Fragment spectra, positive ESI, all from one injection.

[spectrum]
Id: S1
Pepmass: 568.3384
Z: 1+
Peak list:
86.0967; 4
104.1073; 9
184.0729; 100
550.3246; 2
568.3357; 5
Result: Level 3: LPC 22:6 | C30H50NO7P | [M+H]+. The chain is known only by its carbons and double bonds. Observed at 5.7 min. CE 25.
Fragment ions: 86.0967 C5H12N+; 104.1073 C5H14NO+; 184.0729 C5H15NO4P+; 568.3357 C30H51NO7P+ (precursor)

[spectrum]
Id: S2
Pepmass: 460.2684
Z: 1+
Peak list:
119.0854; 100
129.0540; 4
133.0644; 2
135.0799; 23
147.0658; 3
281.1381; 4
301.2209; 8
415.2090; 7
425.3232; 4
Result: Unknown. Observed at 5.7 min. CE 25.

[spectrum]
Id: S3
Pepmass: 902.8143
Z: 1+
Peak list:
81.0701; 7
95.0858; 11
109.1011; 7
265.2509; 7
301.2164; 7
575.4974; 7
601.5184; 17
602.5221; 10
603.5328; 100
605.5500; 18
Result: Level 3: TG 54:3 | C57H104O6 | [M+NH4]+. Sum composition; the individual chains are not resolved. Observed at 5.7 min. CE 25.
Fragment ions: 81.0701 C6H9+; 95.0858 C7H11+; 109.1011 C8H13+; 301.2164 C20H29O2+; 601.5184 C39H69O4+; 605.5500 C39H73O4+

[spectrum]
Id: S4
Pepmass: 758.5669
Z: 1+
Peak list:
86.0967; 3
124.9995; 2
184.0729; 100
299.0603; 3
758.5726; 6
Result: Lipid PC 34:2 (C42H80NO8P, [M+H]+); chains and positions are not fixed. Observed at 5.7 min. CE 25.
Fragment ions: 184.0729 C5H15NO4P+; 758.5726 C42H81NO8P+ (precursor)

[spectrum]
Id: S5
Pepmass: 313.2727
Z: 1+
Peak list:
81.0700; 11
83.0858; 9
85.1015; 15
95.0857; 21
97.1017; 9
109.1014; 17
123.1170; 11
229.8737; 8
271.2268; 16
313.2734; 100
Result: Ion formula C19H37O3+; adduct and structure open. Class: Glycerolipids. May be an in-source fragment. Observed at 5.8 min. CE 25.
Fragment ions: 81.0700 C6H9+; 83.0858 C6H11+; 85.1015 C6H13+; 95.0857 C7H11+; 97.1017 C7H13+; 109.1014 C8H13+; 123.1170 C9H15+; 271.2268 C16H31O3+ (loss of C3H6); 313.2734 C19H37O3+ (precursor)

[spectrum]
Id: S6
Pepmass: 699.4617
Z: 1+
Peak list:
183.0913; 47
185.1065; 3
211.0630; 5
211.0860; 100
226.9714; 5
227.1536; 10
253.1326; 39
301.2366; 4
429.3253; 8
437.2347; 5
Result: No confident match or formula. Observed at 5.8 min. CE 25.

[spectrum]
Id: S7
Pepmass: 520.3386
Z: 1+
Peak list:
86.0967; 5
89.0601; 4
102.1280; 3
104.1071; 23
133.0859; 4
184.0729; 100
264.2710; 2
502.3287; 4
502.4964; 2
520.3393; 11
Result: [M+H]+ of LPC 18:2, C26H50NO7P (rule-based lipid annotation). Double-bond position and branching are not determined. Observed at 5.8 min. CE 25.
Fragment ions: 86.0967 C5H12N+; 104.1071 C5H14NO+; 184.0729 C5H15NO4P+; 502.3287 C26H49NO6P+ (loss of H2O); 520.3393 C26H51NO7P+ (precursor)

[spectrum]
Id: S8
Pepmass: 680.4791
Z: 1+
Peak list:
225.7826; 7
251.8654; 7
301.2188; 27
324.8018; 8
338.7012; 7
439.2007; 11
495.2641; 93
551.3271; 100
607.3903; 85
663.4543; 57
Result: Ion formula C42H67NO4P+; adduct and structure open. This ion alone may not settle the call. Observed at 5.8 min. CE 25.
Fragment ions: 551.3271 C34H48O4P+; 607.3903 C38H56O4P+ (loss of C4H11N); 663.4543 C42H64O4P+ (loss of NH3)

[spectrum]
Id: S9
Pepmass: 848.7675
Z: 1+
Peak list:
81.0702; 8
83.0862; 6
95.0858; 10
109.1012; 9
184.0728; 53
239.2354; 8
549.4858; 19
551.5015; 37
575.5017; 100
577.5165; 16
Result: [M+NH4]+ of TG 50:2, C53H98O6 (rule-based lipid annotation). Sum composition; the individual chains are not resolved. Observed at 5.8 min. CE 25.
Fragment ions: 81.0702 C6H9+; 83.0862 C6H11+; 95.0858 C7H11+; 109.1012 C8H13+

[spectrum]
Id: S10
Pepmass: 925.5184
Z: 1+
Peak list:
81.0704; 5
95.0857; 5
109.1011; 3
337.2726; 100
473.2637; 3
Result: No confident match or formula. Observed at 5.8 min. CE 25.

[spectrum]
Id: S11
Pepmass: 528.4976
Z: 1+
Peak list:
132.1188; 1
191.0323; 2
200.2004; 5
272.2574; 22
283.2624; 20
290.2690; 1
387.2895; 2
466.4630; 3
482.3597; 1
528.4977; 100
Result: No annotation. Observed at 5.8 min. CE 25.

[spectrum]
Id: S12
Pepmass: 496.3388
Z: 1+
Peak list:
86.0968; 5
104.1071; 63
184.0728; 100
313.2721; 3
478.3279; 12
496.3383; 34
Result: LPC 16:0, C24H50NO7P, [M+H]+; lysophosphatidylcholine by its class-specific fragments. Observed at 5.8 min. CE 25.
Fragment ions: 86.0968 C5H12N+; 104.1071 C5H14NO+; 184.0728 C5H15NO4P+; 478.3279 C24H49NO6P+ (loss of H2O); 496.3383 C24H51NO7P+ (precursor)

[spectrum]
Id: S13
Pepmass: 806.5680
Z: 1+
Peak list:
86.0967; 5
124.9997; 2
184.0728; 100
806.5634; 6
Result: Fragments are those of a phosphatidylcholine. Mass fits PC 38:6, C46H80NO8P, as [M+H]+. Only the total of carbons and double bonds is known. Observed at 5.8 min. CE 25.
Fragment ions: 86.0967 C5H12N+; 184.0728 C5H15NO4P+; 806.5634 C46H81NO8P+ (precursor)

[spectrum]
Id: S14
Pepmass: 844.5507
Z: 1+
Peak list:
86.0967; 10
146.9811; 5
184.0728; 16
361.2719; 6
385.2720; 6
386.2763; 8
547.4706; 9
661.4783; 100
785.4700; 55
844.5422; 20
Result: Not annotated. Observed at 5.8 min. CE 25.

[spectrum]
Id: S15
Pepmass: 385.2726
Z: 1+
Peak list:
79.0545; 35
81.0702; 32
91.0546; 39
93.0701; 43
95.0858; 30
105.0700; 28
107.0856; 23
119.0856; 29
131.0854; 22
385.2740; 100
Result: Ion formula C25H37O3+; adduct and structure open. Observed at 5.8 min. CE 25.
Fragment ions: 79.0545 C6H7+; 81.0702 C6H9+; 91.0546 C7H7+; 93.0701 C7H9+; 95.0858 C7H11+; 105.0700 C8H9+; 107.0856 C8H11+; 119.0856 C9H11+; 131.0854 C10H11+; 385.2740 C25H37O3+ (precursor)

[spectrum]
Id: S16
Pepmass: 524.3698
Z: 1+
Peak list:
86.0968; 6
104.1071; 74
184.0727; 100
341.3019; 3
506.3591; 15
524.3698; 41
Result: Level 3: LPC 18:0 | C26H54NO7P | [M+H]+. Observed at 5.8 min. CE 25.
Fragment ions: 86.0968 C5H12N+; 104.1071 C5H14NO+; 184.0727 C5H15NO4P+; 506.3591 C26H53NO6P+ (loss of H2O); 524.3698 C26H55NO7P+ (precursor)

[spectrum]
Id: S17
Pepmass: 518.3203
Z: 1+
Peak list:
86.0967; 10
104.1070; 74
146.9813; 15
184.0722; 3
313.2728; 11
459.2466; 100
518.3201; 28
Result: Lipid LPC 16:0 (C24H50NO7P, [M+Na]+), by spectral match. (lysophosphatidylcholine). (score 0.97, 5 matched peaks). Observed at 5.8 min. CE 25.
Fragment ions: 86.0967 C5H12N+; 104.1070 C5H14NO+; 146.9813 C2H5NaO4P+; 518.3201 C24H50NNaO7P+ (precursor)

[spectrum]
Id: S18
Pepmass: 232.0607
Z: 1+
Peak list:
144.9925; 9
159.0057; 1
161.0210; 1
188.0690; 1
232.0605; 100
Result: [M+Na]+ of C7H15NO4S: 3[N-Morpholino]propane sulfonic acid, O=S(=O)(O)CCCN1CCOCC1, or an isomer much like it. Observed at 5.8 min. CE 25.
Possible structures for C7H15NO4S [M+Na]+ (probability): 49% 3[N-Morpholino]propane sulfonic acid, O=S(=O)(O)CCCN1CCOCC1; 51% none of these
Fragment ions: 144.9925 C3H6NaO3S+ (loss of C4H9NO); 232.0605 C7H15NNaO4S+ (precursor)

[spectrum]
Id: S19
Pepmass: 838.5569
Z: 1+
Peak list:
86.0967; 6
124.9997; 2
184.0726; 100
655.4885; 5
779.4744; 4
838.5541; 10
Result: Ion formula C46H81NO10P+; adduct and structure open. Class: Glycerophospholipids. Observed at 5.8 min. CE 25.
Fragment ions: 86.0967 C5H12N+; 184.0726 C9H12O4+•; 838.5541 C46H81NO10P+ (precursor)

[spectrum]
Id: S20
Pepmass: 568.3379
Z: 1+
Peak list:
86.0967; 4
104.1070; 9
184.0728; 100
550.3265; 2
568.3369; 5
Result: Level 3: LPC 22:6 | C30H50NO7P | [M+H]+. Double-bond position and branching are not determined. Observed at 5.9 min. CE 25.
Fragment ions: 86.0967 C5H12N+; 104.1070 C5H14NO+; 184.0728 C5H15NO4P+; 568.3369 C30H51NO7P+ (precursor)

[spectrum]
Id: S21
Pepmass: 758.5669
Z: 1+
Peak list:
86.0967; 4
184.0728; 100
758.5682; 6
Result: Lipid PC 34:2 (C42H80NO8P, [M+H]+); chains and positions are not fixed. Observed at 5.9 min. CE 25.
Fragment ions: 184.0728 C5H15NO4P+; 758.5682 C42H81NO8P+ (precursor)

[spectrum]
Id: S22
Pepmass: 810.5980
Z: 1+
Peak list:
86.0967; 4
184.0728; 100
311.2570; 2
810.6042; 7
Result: PC 38:4, C46H84NO8P, [M+H]+; phosphatidylcholine by its class-specific fragments. Sum composition; the individual chains are not resolved. Observed at 5.9 min. CE 25.
Fragment ions: 86.0967 C5H12N+; 184.0728 C5H15NO4P+; 810.6042 C46H85NO8P+ (precursor)

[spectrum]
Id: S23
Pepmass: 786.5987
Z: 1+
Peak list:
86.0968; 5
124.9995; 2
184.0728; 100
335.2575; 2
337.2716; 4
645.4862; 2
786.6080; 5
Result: [M+H]+ of PC 36:2, C44H84NO8P (rule-based lipid annotation). Only the total of carbons and double bonds is known. Observed at 5.9 min. CE 25.
Fragment ions: 86.0968 C5H12N+; 184.0728 C5H15NO4P+; 786.6080 C44H85NO8P+ (precursor)

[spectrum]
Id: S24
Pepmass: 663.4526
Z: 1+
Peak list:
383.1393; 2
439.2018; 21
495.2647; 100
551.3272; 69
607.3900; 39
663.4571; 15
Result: [M+H]+ of Tris(2,4-di-tert-butylphenyl)phosphate (C42H63O4P); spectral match. CC(C)(C)c1ccc(OP(=O)(Oc2ccc(C(C)(C)C)cc2C(C)(C)C)Oc2ccc(C(C)(C)C)cc2C(C)(C)C)c(C(C)(C)C)c1. Compound class: Organic acids and derivatives / Organic phosphoric acids and derivatives. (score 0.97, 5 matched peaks). Observed at 5.9 min. CE 25.
Fragment ions: 495.2647 C30H40O4P+; 551.3272 C34H48O4P+; 607.3900 C38H56O4P+ (loss of C4H8); 663.4571 C42H64O4P+ (precursor)

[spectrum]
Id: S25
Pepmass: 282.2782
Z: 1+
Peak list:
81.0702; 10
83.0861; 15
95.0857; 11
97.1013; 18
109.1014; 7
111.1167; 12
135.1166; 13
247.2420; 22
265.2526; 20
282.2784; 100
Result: C18H35NO, [M+H]+: FA 18:1 amide or an isomer (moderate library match). The chain is known only by its carbons and double bonds. Class: fatty acid amide. Observed at 5.9 min. CE 25.
Fragment ions: 81.0702 C6H9+; 83.0861 C6H11+; 95.0857 C7H11+; 97.1013 C7H13+; 109.1014 C8H13+; 111.1167 C8H15+; 135.1166 C10H15+; 247.2420 C18H31+ (loss of H2O + NH3); 265.2526 C18H33O+ (loss of NH3); 282.2784 C18H36NO+ (precursor)

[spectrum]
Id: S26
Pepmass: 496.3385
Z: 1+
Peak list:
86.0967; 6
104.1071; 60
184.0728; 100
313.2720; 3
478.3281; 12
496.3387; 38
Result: lysophosphatidylcholine; LPC 16:0; C24H50NO7P; [M+H]+. Observed at 5.9 min. CE 25.
Fragment ions: 86.0967 C5H12N+; 104.1071 C5H14NO+; 184.0728 C5H15NO4P+; 478.3281 C24H49NO6P+ (loss of H2O); 496.3387 C24H51NO7P+ (precursor)

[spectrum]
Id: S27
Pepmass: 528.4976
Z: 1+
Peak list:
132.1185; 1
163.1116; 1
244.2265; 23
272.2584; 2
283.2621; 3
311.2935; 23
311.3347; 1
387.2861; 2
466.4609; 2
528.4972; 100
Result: Unknown. Observed at 5.9 min. CE 25.

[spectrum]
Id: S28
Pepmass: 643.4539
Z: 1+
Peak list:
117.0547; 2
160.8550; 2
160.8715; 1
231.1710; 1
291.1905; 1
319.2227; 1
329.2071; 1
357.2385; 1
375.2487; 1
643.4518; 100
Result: Not annotated. Observed at 5.9 min. CE 25.

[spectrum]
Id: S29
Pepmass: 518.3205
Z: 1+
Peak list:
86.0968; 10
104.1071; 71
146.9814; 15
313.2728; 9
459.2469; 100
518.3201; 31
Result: Lipid LPC 16:0 (C24H50NO7P, [M+Na]+), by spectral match. Branching and the place of the chain on the backbone are not determined. Compound class: lysophosphatidylcholine. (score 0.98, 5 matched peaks). Observed at 5.9 min. CE 25.
Fragment ions: 86.0968 C5H12N+; 104.1071 C5H14NO+; 146.9814 C2H5NaO4P+; 518.3201 C24H50NNaO7P+ (precursor)

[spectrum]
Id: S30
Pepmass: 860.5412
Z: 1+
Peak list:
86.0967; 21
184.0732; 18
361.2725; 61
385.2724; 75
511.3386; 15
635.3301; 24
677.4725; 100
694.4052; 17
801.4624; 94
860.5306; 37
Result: Ion C48H79NO10P+, likely [M+H]+ of C48H78NO10P; structure open. Class: Glycerophospholipids. Observed at 5.9 min. CE 25.
Fragment ions: 86.0967 C5H12N+; 184.0732 C5H15NO4P+; 385.2724 C18H42O6P+; 511.3386 C25H52O8P+; 677.4725 C43H66O4P+

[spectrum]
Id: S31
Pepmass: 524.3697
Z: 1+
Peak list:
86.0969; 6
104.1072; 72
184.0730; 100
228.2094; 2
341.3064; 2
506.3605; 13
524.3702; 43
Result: Level 3: LPC 18:0 | C26H54NO7P | [M+H]+. Branching and the place of the chain on the backbone are not determined. Observed at 6.0 min. CE 25.
Fragment ions: 86.0969 C5H12N+; 104.1072 C5H14NO+; 184.0730 C5H15NO4P+; 506.3605 C26H53NO6P+ (loss of H2O); 524.3702 C26H55NO7P+ (precursor)

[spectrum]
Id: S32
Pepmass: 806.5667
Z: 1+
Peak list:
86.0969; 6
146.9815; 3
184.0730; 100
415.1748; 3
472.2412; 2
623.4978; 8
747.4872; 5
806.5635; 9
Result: Ion C46H81NO8P+, likely [M+H]+ of C46H80NO8P; structure open. Class: Glycerophospholipids. Observed at 6.0 min. CE 25.
Fragment ions: 86.0969 C5H12N+; 184.0730 C5H15NO4P+; 806.5635 C46H81NO8P+ (precursor)

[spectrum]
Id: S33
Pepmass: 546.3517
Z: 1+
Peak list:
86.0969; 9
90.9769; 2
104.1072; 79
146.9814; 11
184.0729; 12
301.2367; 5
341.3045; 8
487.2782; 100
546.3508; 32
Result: [M+Na]+ of LPC 18:0, C26H54NO7P; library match, given at the level the spectrum supports. Branching and the place of the chain on the backbone are not determined. Belongs to lysophosphatidylcholine. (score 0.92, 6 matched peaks). Observed at 6.0 min. CE 25.
Fragment ions: 104.1072 C5H14NO+; 146.9814 C2H5NaO4P+; 341.3045 C21H41O3+; 487.2782 C23H45NaO7P+ (loss of C3H9N); 546.3508 C26H54NNaO7P+ (precursor)

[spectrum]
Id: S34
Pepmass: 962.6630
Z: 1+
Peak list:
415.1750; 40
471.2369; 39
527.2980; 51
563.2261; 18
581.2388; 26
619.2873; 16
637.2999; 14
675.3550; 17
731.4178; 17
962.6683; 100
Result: Unknown. Observed at 6.0 min. CE 25.

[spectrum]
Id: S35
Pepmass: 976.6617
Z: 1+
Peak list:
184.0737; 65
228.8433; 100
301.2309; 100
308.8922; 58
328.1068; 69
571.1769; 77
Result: No annotation. Observed at 6.0 min. CE 25.

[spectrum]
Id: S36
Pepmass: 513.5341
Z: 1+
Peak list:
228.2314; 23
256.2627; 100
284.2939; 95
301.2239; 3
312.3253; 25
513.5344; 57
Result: Not annotated. Observed at 6.0 min. CE 25.

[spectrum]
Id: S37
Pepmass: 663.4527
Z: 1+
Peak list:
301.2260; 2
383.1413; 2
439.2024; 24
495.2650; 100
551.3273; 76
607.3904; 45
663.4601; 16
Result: Putatively Tris(2,4-di-tert-butylphenyl)phosphate (C42H63O4P, [M+H]+): CC(C)(C)c1ccc(OP(=O)(Oc2ccc(C(C)(C)C)cc2C(C)(C)C)Oc2ccc(C(C)(C)C)cc2C(C)(C)C)c(C(C)(C)C)c1. Belongs to Organic acids and derivatives / Organic phosphoric acids and derivatives. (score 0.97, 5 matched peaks). Observed at 6.0 min. CE 25.
Fragment ions: 383.1413 C22H24O4P+; 439.2024 C26H32O4P+; 495.2650 C30H40O4P+; 551.3273 C34H48O4P+; 607.3904 C38H56O4P+ (loss of C4H8); 663.4601 C42H64O4P+ (precursor)

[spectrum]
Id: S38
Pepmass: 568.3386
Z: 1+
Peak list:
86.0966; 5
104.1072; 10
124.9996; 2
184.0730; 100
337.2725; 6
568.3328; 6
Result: Lipid: LPC 22:6 (C30H50NO7P, [M+H]+). The chain is known only by its carbons and double bonds. Observed at 6.0 min. CE 25.
Fragment ions: 86.0966 C5H12N+; 104.1072 C5H14NO+; 184.0730 C5H15NO4P+

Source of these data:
Source: Mus musculus
Acquired on: Thermo Q Exactive Plus Orbitrap
Time: 3 h NAC
Method: positive mode, reversed phase C18
Genotype: wild type
Material: liver
Treatment: 24 h fasting then N-acetylcysteine
Sample: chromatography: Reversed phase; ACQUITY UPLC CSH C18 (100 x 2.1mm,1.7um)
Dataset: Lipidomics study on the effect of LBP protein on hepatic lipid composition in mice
